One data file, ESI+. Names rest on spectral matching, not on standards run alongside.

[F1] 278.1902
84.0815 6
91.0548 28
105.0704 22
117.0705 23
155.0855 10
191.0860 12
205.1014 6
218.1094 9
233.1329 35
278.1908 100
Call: Ion formula C20H24N+; adduct and structure open. Retention time: 548 s.
Peaks: 84.0815 = C5H10N+ (C15H14 lost) | 91.0548 = C7H7+ (C13H17N lost) | 105.0704 = C8H9+ (C12H15N lost) | 117.0705 = C9H9+ (C11H15N lost) | 155.0855 = C12H11+ (C8H13N lost) | 191.0860 = C15H11+ (C5H13N lost) | 205.1014 = C16H13+ (C4H11N lost) | 218.1094 = C17H14+• | 233.1329 = C18H17+ (C2H7N lost) | 278.1908 = C20H24N+ (precursor)

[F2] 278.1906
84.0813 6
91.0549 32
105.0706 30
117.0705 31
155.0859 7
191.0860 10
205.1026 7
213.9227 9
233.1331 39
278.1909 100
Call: Amitriptyline, C20H23N, [M+H]+, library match (level 2). SMILES CN(C)CCC=C1c2ccccc2CCc2ccccc21. Retention time: 553 s.
Peaks: 84.0813 = C5H10N+ (C15H14 lost) | 91.0549 = C7H7+ benzyl/tropylium | 105.0706 = C8H9+ (C12H15N lost) | 117.0705 = C9H9+ (C11H15N lost) | 155.0859 = C12H11+ (C8H13N lost) | 191.0860 = C15H11+ (C5H13N lost) | 205.1026 = C16H13+ (C4H11N lost) | 233.1331 = C18H17+ (C2H7N lost) | 278.1909 = C20H24N+ (precursor)

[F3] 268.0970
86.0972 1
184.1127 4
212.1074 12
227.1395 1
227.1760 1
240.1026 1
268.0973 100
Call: Ion formula C16H14NO3+; adduct and structure open. Retention time: 555 s.
Peaks: 184.1127 = C13H14N+ (C3O3 lost) | 212.1074 = C14H14NO+ (C2O2 lost) | 240.1026 = C15H14NO2+ (CO lost) | 268.0973 = C16H14NO3+ (precursor)

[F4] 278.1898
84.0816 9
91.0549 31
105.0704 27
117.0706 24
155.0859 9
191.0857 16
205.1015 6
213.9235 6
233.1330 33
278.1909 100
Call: Ion formula C20H24N+; adduct and structure open. Class: Dibenzocycloheptenes. Retention time: 563 s.
Peaks: 84.0816 = C5H10N+ (C15H14 lost) | 91.0549 = C7H7+ (C13H17N lost) | 105.0704 = C8H9+ (C12H15N lost) | 117.0706 = C9H9+ (C11H15N lost) | 155.0859 = C12H11+ (C8H13N lost) | 191.0857 = C15H11+ (C5H13N lost) | 205.1015 = C16H13+ (C4H11N lost) | 233.1330 = C18H17+ (C2H7N lost) | 278.1909 = C20H24N+ (precursor)

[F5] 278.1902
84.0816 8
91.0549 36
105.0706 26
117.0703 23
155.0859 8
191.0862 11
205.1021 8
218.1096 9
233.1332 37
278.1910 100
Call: Neutral formula C20H23N ([M+H]+); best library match Amitriptyline, SMILES CN(C)CCC=C1c2ccccc2CCc2ccccc21. Retention time: 575 s.
Peaks: 84.0816 = C5H10N+ (C15H14 lost) | 91.0549 = C7H7+ benzyl/tropylium | 105.0706 = C8H9+ (C12H15N lost) | 117.0703 = C9H9+ (C11H15N lost) | 155.0859 = C12H11+ (C8H13N lost) | 191.0862 = C15H11+ (C5H13N lost) | 205.1021 = C16H13+ (C4H11N lost) | 218.1096 = C17H14+• | 233.1332 = C18H17+ (C2H7N lost) | 278.1910 = C20H24N+ (precursor)

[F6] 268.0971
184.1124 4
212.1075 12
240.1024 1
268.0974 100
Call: Ion formula C16H14NO3+; adduct and structure open. Retention time: 603 s.
Chance of each structure: 30% Coumarin 343, O=C(O)c1cc2cc3c4c(c2oc1=O)CCCN4CCC3 as [M+H-H2O]+ | 4% Cc1cc(=O)oc2c1c(=O)n1c3c(cccc23)CCC1 as [M+H]+ | 66% something else
Peaks: 184.1124 = C13H14N+ (C3O3 lost) | 212.1075 = C14H14NO+ (C2O2 lost) | 240.1024 = C15H14NO2+ (CO lost) | 268.0974 = C16H14NO3+ (precursor)

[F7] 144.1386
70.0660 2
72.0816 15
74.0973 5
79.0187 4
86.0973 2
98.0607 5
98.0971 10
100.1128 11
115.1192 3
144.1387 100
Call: Likely formula C8H17NO ([M+H]+, ion C8H18NO+). Retention time: 649 s.
Chance of each structure for C8H17NO [M+H]+: 26% 3-(diethylamino)butan-2-one, CCN(CC)C(C)C(C)=O | 74% something else
Peaks: 70.0660 = C4H8N+ (C4H10O lost) | 72.0816 = C4H10N+ (C4H8O lost) | 74.0973 = C4H12N+ (C4H6O lost) | 86.0973 = C5H12N+ (C3H6O lost) | 98.0971 = C6H12N+ (C2H6O lost) | 100.1128 = C6H14N+ (C2H4O lost) | 144.1387 = C8H18NO+ (precursor)

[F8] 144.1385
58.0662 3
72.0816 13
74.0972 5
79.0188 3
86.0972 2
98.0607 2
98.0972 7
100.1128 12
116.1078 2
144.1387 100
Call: Likely formula C8H17NO ([M+H]+, ion C8H18NO+). Retention time: 673 s.
Chance of each structure for C8H17NO [M+H]+: 26% 3-(diethylamino)butan-2-one, CCN(CC)C(C)C(C)=O | 74% something else
Peaks: 58.0662 = C3H8N+ (C5H10O lost) | 72.0816 = C4H10N+ (C4H8O lost) | 74.0972 = C4H12N+ (C4H6O lost) | 86.0972 = C5H12N+ (C3H6O lost) | 98.0972 = C6H12N+ (C2H6O lost) | 100.1128 = C6H14N+ (C2H4O lost) | 116.1078 = C6H14NO+ (C2H4 lost) | 144.1387 = C8H18NO+ (precursor)

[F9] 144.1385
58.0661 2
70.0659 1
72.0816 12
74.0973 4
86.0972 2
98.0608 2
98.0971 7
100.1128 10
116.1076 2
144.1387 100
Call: Likely formula C8H17NO ([M+H]+, ion C8H18NO+). Retention time: 680 s.
Chance of each structure for C8H17NO [M+H]+: 26% 3-(diethylamino)butan-2-one, CCN(CC)C(C)C(C)=O | 74% something else
Peaks: 58.0661 = C3H8N+ (C5H10O lost) | 70.0659 = C4H8N+ (C4H10O lost) | 72.0816 = C4H10N+ (C4H8O lost) | 74.0973 = C4H12N+ (C4H6O lost) | 86.0972 = C5H12N+ (C3H6O lost) | 98.0971 = C6H12N+ (C2H6O lost) | 100.1128 = C6H14N+ (C2H4O lost) | 116.1076 = C6H14NO+ (C2H4 lost) | 144.1387 = C8H18NO+ (precursor)

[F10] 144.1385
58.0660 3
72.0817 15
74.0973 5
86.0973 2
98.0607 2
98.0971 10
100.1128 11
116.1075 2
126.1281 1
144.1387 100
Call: Likely formula C8H17NO ([M+H]+, ion C8H18NO+). Retention time: 685 s.
Chance of each structure for C8H17NO [M+H]+: 26% 3-(diethylamino)butan-2-one, CCN(CC)C(C)C(C)=O | 74% something else
Peaks: 58.0660 = C3H8N+ (C5H10O lost) | 72.0817 = C4H10N+ (C4H8O lost) | 74.0973 = C4H12N+ (C4H6O lost) | 86.0973 = C5H12N+ (C3H6O lost) | 98.0971 = C6H12N+ (C2H6O lost) | 100.1128 = C6H14N+ (C2H4O lost) | 116.1075 = C6H14NO+ (C2H4 lost) | 126.1281 = C8H16N+ (H2O lost) | 144.1387 = C8H18NO+ (precursor)

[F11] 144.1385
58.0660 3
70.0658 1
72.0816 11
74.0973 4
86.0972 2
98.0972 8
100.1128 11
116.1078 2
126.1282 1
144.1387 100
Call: Likely formula C8H17NO ([M+H]+, ion C8H18NO+). Retention time: 699 s.
Chance of each structure for C8H17NO [M+H]+: 26% 3-(diethylamino)butan-2-one, CCN(CC)C(C)C(C)=O | 74% something else
Peaks: 58.0660 = C3H8N+ (C5H10O lost) | 70.0658 = C4H8N+ (C4H10O lost) | 72.0816 = C4H10N+ (C4H8O lost) | 74.0973 = C4H12N+ (C4H6O lost) | 86.0972 = C5H12N+ (C3H6O lost) | 98.0972 = C6H12N+ (C2H6O lost) | 100.1128 = C6H14N+ (C2H4O lost) | 116.1078 = C6H14NO+ (C2H4 lost) | 126.1282 = C8H16N+ (H2O lost) | 144.1387 = C8H18NO+ (precursor)

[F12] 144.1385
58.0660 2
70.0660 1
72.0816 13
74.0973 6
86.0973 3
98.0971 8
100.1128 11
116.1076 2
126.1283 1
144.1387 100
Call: Likely formula C8H17NO ([M+H]+, ion C8H18NO+). Retention time: 706 s.
Chance of each structure for C8H17NO [M+H]+: 26% 3-(diethylamino)butan-2-one, CCN(CC)C(C)C(C)=O | 74% something else
Peaks: 58.0660 = C3H8N+ (C5H10O lost) | 70.0660 = C4H8N+ (C4H10O lost) | 72.0816 = C4H10N+ (C4H8O lost) | 74.0973 = C4H12N+ (C4H6O lost) | 86.0973 = C5H12N+ (C3H6O lost) | 98.0971 = C6H12N+ (C2H6O lost) | 100.1128 = C6H14N+ (C2H4O lost) | 116.1076 = C6H14NO+ (C2H4 lost) | 126.1283 = C8H16N+ (H2O lost) | 144.1387 = C8H18NO+ (precursor)

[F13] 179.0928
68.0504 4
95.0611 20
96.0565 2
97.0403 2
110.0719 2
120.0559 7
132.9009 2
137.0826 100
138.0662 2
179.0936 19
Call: Likely formula C8H10N4O ([M+H]+, ion C8H11N4O+). Retention time: 714 s.
Peaks: 68.0504 = C4H6N+ (C4H5N3O lost) | 95.0611 = C5H7N2+ (C3H4N2O lost) | 120.0559 = C6H6N3+ (C2H5NO lost) | 137.0826 = C6H9N4+ (C2H2O lost) | 179.0936 = C8H11N4O+ (precursor)

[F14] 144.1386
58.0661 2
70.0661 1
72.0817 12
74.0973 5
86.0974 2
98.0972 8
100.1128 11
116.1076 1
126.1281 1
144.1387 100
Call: Likely formula C8H17NO ([M+H]+, ion C8H18NO+). Retention time: 716 s.
Chance of each structure for C8H17NO [M+H]+: 26% 3-(diethylamino)butan-2-one, CCN(CC)C(C)C(C)=O | 74% something else
Peaks: 58.0661 = C3H8N+ (C5H10O lost) | 70.0661 = C4H8N+ (C4H10O lost) | 72.0817 = C4H10N+ (C4H8O lost) | 74.0973 = C4H12N+ (C4H6O lost) | 86.0974 = C5H12N+ (C3H6O lost) | 98.0972 = C6H12N+ (C2H6O lost) | 100.1128 = C6H14N+ (C2H4O lost) | 116.1076 = C6H14NO+ (C2H4 lost) | 126.1281 = C8H16N+ (H2O lost) | 144.1387 = C8H18NO+ (precursor)

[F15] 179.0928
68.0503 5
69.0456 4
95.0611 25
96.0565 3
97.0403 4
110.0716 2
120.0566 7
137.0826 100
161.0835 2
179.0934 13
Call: Ion formula C8H11N4O+; adduct and structure open. Retention time: 720 s.
Peaks: 68.0503 = C4H6N+ (C4H5N3O lost) | 69.0456 = C3H5N2+ (C5H6N2O lost) | 95.0611 = C5H7N2+ (C3H4N2O lost) | 97.0403 = C4H5N2O+ (C4H6N2 lost) | 120.0566 = C6H6N3+ (C2H5NO lost) | 137.0826 = C6H9N4+ (C2H2O lost) | 179.0934 = C8H11N4O+ (precursor)

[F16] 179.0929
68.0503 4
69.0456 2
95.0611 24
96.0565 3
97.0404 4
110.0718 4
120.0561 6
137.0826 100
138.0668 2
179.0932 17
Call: Ion formula C8H11N4O+; adduct and structure open. Retention time: 725 s.
Peaks: 68.0503 = C4H6N+ (C4H5N3O lost) | 95.0611 = C5H7N2+ (C3H4N2O lost) | 97.0404 = C4H5N2O+ (C4H6N2 lost) | 120.0561 = C6H6N3+ (C2H5NO lost) | 137.0826 = C6H9N4+ (C2H2O lost) | 179.0932 = C8H11N4O+ (precursor)

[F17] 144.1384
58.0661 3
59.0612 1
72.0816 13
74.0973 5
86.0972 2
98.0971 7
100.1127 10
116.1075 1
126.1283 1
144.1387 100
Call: Likely formula C8H17NO ([M+H]+, ion C8H18NO+). Retention time: 731 s.
Chance of each structure for C8H17NO [M+H]+: 26% 3-(diethylamino)butan-2-one, CCN(CC)C(C)C(C)=O | 74% something else
Peaks: 58.0661 = C3H8N+ (C5H10O lost) | 72.0816 = C4H10N+ (C4H8O lost) | 74.0973 = C4H12N+ (C4H6O lost) | 86.0972 = C5H12N+ (C3H6O lost) | 98.0971 = C6H12N+ (C2H6O lost) | 100.1127 = C6H14N+ (C2H4O lost) | 116.1075 = C6H14NO+ (C2H4 lost) | 126.1283 = C8H16N+ (H2O lost) | 144.1387 = C8H18NO+ (precursor)

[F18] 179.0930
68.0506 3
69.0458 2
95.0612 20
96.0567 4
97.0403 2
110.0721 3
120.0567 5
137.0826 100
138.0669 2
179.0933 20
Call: Ion formula C8H11N4O+; adduct and structure open. Retention time: 733 s.
Peaks: 95.0612 = C5H7N2+ (C3H4N2O lost) | 120.0567 = C6H6N3+ (C2H5NO lost) | 137.0826 = C6H9N4+ (C2H2O lost) | 179.0933 = C8H11N4O+ (precursor)

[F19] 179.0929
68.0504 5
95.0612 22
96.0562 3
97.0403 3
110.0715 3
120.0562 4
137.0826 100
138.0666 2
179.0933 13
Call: Ion formula C8H11N4O+; adduct and structure open. Retention time: 738 s.
Peaks: 68.0504 = C4H6N+ (C4H5N3O lost) | 95.0612 = C5H7N2+ (C3H4N2O lost) | 137.0826 = C6H9N4+ (C2H2O lost) | 179.0933 = C8H11N4O+ (precursor)

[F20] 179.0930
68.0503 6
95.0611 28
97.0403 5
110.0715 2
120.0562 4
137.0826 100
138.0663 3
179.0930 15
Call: Likely formula C8H10N4O ([M+H]+, ion C8H11N4O+). Retention time: 743 s.
Peaks: 68.0503 = C4H6N+ (C4H5N3O lost) | 95.0611 = C5H7N2+ (C3H4N2O lost) | 97.0403 = C4H5N2O+ (C4H6N2 lost) | 120.0562 = C6H6N3+ (C2H5NO lost) | 137.0826 = C6H9N4+ (C2H2O lost) | 179.0930 = C8H11N4O+ (precursor)

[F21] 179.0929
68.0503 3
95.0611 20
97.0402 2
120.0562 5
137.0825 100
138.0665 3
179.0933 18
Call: Ion formula C8H11N4O+; adduct and structure open. Retention time: 749 s.
Peaks: 95.0611 = C5H7N2+ (C3H4N2O lost) | 120.0562 = C6H6N3+ (C2H5NO lost) | 137.0825 = C6H9N4+ (C2H2O lost) | 179.0933 = C8H11N4O+ (precursor)

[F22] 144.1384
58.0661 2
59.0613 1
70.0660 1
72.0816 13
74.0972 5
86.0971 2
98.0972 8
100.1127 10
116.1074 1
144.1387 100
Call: Likely formula C8H17NO ([M+H]+, ion C8H18NO+). Retention time: 755 s.
Chance of each structure for C8H17NO [M+H]+: 26% 3-(diethylamino)butan-2-one, CCN(CC)C(C)C(C)=O | 74% something else
Peaks: 58.0661 = C3H8N+ (C5H10O lost) | 70.0660 = C4H8N+ (C4H10O lost) | 72.0816 = C4H10N+ (C4H8O lost) | 74.0972 = C4H12N+ (C4H6O lost) | 86.0971 = C5H12N+ (C3H6O lost) | 98.0972 = C6H12N+ (C2H6O lost) | 100.1127 = C6H14N+ (C2H4O lost) | 116.1074 = C6H14NO+ (C2H4 lost) | 144.1387 = C8H18NO+ (precursor)

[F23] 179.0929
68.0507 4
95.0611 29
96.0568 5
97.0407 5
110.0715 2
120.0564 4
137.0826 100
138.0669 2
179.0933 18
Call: Ion formula C8H11N4O+; adduct and structure open. Retention time: 755 s.
Peaks: 95.0611 = C5H7N2+ (C3H4N2O lost) | 96.0568 = C4H6N3+ (C4H5NO lost) | 97.0407 = C4H5N2O+ (C4H6N2 lost) | 120.0564 = C6H6N3+ (C2H5NO lost) | 137.0826 = C6H9N4+ (C2H2O lost) | 179.0933 = C8H11N4O+ (precursor)

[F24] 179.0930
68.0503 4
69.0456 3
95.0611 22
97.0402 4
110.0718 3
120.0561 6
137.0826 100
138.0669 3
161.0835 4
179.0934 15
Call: Ion formula C8H11N4O+; adduct and structure open. Retention time: 761 s.
Peaks: 68.0503 = C4H6N+ (C4H5N3O lost) | 95.0611 = C5H7N2+ (C3H4N2O lost) | 120.0561 = C6H6N3+ (C2H5NO lost) | 137.0826 = C6H9N4+ (C2H2O lost) | 179.0934 = C8H11N4O+ (precursor)

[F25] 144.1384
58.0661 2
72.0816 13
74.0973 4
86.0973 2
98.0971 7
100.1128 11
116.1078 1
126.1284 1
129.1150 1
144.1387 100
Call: Likely formula C8H17NO ([M+H]+, ion C8H18NO+). Retention time: 771 s.
Chance of each structure for C8H17NO [M+H]+: 26% 3-(diethylamino)butan-2-one, CCN(CC)C(C)C(C)=O | 74% something else
Peaks: 58.0661 = C3H8N+ (C5H10O lost) | 72.0816 = C4H10N+ (C4H8O lost) | 74.0973 = C4H12N+ (C4H6O lost) | 86.0973 = C5H12N+ (C3H6O lost) | 98.0971 = C6H12N+ (C2H6O lost) | 100.1128 = C6H14N+ (C2H4O lost) | 116.1078 = C6H14NO+ (C2H4 lost) | 126.1284 = C8H16N+ (H2O lost) | 144.1387 = C8H18NO+ (precursor)

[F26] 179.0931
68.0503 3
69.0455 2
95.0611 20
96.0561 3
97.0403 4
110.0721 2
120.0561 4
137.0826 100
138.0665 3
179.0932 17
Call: Ion formula C8H11N4O+; adduct and structure open. Retention time: 775 s.
Peaks: 95.0611 = C5H7N2+ (C3H4N2O lost) | 97.0403 = C4H5N2O+ (C4H6N2 lost) | 137.0826 = C6H9N4+ (C2H2O lost) | 179.0932 = C8H11N4O+ (precursor)

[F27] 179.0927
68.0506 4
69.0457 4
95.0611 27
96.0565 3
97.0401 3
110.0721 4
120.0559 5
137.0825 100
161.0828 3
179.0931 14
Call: Ion formula C8H11N4O+; adduct and structure open. Retention time: 780 s.
Peaks: 95.0611 = C5H7N2+ (C3H4N2O lost) | 120.0559 = C6H6N3+ (C2H5NO lost) | 137.0825 = C6H9N4+ (C2H2O lost) | 179.0931 = C8H11N4O+ (precursor)

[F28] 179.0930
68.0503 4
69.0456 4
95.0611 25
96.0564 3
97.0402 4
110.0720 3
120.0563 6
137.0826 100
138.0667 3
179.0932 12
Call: Ion formula C8H11N4O+; adduct and structure open. Retention time: 785 s.
Peaks: 69.0456 = C3H5N2+ (C5H6N2O lost) | 95.0611 = C5H7N2+ (C3H4N2O lost) | 120.0563 = C6H6N3+ (C2H5NO lost) | 137.0826 = C6H9N4+ (C2H2O lost) | 179.0932 = C8H11N4O+ (precursor)

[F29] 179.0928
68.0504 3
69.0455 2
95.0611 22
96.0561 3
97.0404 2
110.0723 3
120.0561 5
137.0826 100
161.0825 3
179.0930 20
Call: Ion formula C8H11N4O+; adduct and structure open. Retention time: 790 s.
Peaks: 95.0611 = C5H7N2+ (C3H4N2O lost) | 120.0561 = C6H6N3+ (C2H5NO lost) | 137.0826 = C6H9N4+ (C2H2O lost) | 179.0930 = C8H11N4O+ (precursor)

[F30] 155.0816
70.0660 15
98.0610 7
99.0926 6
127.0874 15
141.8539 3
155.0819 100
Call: Likely formula C7H10N2O2 ([M+H]+, ion C7H11N2O2+). Retention time: 790 s.
Chance of each structure for C7H10N2O2 [M+H]+: 44% Cyclo-prolylglycine, O=C1NCC(=O)N2CCCC12 | 4% 1,2,4,7,8,8a-hexahydropyrrolo[1,2-a]pyrazine-3,6-dione, O=C1CN2C(=O)CCC2CN1 | 4% 3-prop-2-enylpiperazine-2,5-dione, C=CCC1NC(=O)CNC1=O | 48% something else
Peaks: 70.0660 = C4H8N+ (C3H3NO2 lost) | 98.0610 = C5H8NO+ (C2H3NO lost) | 99.0926 = C5H11N2+ (C2O2 lost) | 127.0874 = C6H11N2O+ (CO lost) | 155.0819 = C7H11N2O2+ (precursor)

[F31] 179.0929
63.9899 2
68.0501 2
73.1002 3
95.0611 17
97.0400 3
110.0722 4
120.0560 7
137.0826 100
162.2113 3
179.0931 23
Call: Likely formula C8H10N4O ([M+H]+, ion C8H11N4O+). Retention time: 802 s.
Peaks: 95.0611 = C5H7N2+ (C3H4N2O lost) | 120.0560 = C6H6N3+ (C2H5NO lost) | 137.0826 = C6H9N4+ (C2H2O lost) | 179.0931 = C8H11N4O+ (precursor)

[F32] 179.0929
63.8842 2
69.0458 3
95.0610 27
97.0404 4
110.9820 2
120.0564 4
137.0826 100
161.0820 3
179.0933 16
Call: Ion formula C8H11N4O+; adduct and structure open. Retention time: 808 s.
Peaks: 95.0610 = C5H7N2+ (C3H4N2O lost) | 97.0404 = C4H5N2O+ (C4H6N2 lost) | 137.0826 = C6H9N4+ (C2H2O lost) | 179.0933 = C8H11N4O+ (precursor)

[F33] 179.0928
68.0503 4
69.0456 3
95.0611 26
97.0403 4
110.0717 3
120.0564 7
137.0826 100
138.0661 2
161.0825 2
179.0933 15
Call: Ion formula C8H11N4O+; adduct and structure open. Retention time: 814 s.
Peaks: 68.0503 = C4H6N+ (C4H5N3O lost) | 95.0611 = C5H7N2+ (C3H4N2O lost) | 97.0403 = C4H5N2O+ (C4H6N2 lost) | 120.0564 = C6H6N3+ (C2H5NO lost) | 137.0826 = C6H9N4+ (C2H2O lost) | 179.0933 = C8H11N4O+ (precursor)

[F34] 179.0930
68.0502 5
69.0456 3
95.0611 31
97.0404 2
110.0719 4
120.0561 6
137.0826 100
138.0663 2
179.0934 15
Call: Ion formula C8H11N4O+; adduct and structure open. Retention time: 819 s.
Peaks: 68.0502 = C4H6N+ (C4H5N3O lost) | 95.0611 = C5H7N2+ (C3H4N2O lost) | 120.0561 = C6H6N3+ (C2H5NO lost) | 137.0826 = C6H9N4+ (C2H2O lost) | 179.0934 = C8H11N4O+ (precursor)

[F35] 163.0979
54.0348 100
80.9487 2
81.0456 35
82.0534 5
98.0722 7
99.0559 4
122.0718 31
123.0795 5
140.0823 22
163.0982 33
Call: Ion formula C8H11N4+; adduct and structure open. Retention time: 820 s.
Peaks: 54.0348 = C3H4N+ (C5H7N3 lost) | 81.0456 = C4H5N2+ (C4H6N2 lost) | 98.0722 = C4H8N3+ (C4H3N lost) | 122.0718 = C6H8N3+ (C2H3N lost) | 163.0982 = C8H11N4+ (precursor)

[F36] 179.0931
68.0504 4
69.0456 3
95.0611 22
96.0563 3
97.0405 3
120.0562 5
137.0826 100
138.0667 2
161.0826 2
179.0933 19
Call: Ion formula C8H11N4O+; adduct and structure open. Retention time: 824 s.
Peaks: 68.0504 = C4H6N+ (C4H5N3O lost) | 95.0611 = C5H7N2+ (C3H4N2O lost) | 120.0562 = C6H6N3+ (C2H5NO lost) | 137.0826 = C6H9N4+ (C2H2O lost) | 179.0933 = C8H11N4O+ (precursor)

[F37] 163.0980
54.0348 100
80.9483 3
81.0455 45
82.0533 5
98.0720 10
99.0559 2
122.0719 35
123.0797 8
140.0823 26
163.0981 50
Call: Ion formula C8H11N4+; adduct and structure open. Retention time: 825 s.
Peaks: 54.0348 = C3H4N+ (C5H7N3 lost) | 81.0455 = C4H5N2+ (C4H6N2 lost) | 98.0720 = C4H8N3+ (C4H3N lost) | 122.0719 = C6H8N3+ (C2H3N lost) | 163.0981 = C8H11N4+ (precursor)

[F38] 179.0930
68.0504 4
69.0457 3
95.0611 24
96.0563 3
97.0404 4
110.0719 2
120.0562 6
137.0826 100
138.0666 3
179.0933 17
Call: Ion formula C8H11N4O+; adduct and structure open. Retention time: 829 s.
Peaks: 68.0504 = C4H6N+ (C4H5N3O lost) | 95.0611 = C5H7N2+ (C3H4N2O lost) | 97.0404 = C4H5N2O+ (C4H6N2 lost) | 120.0562 = C6H6N3+ (C2H5NO lost) | 137.0826 = C6H9N4+ (C2H2O lost) | 179.0933 = C8H11N4O+ (precursor)

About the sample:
MS platform: Q Exactive
Study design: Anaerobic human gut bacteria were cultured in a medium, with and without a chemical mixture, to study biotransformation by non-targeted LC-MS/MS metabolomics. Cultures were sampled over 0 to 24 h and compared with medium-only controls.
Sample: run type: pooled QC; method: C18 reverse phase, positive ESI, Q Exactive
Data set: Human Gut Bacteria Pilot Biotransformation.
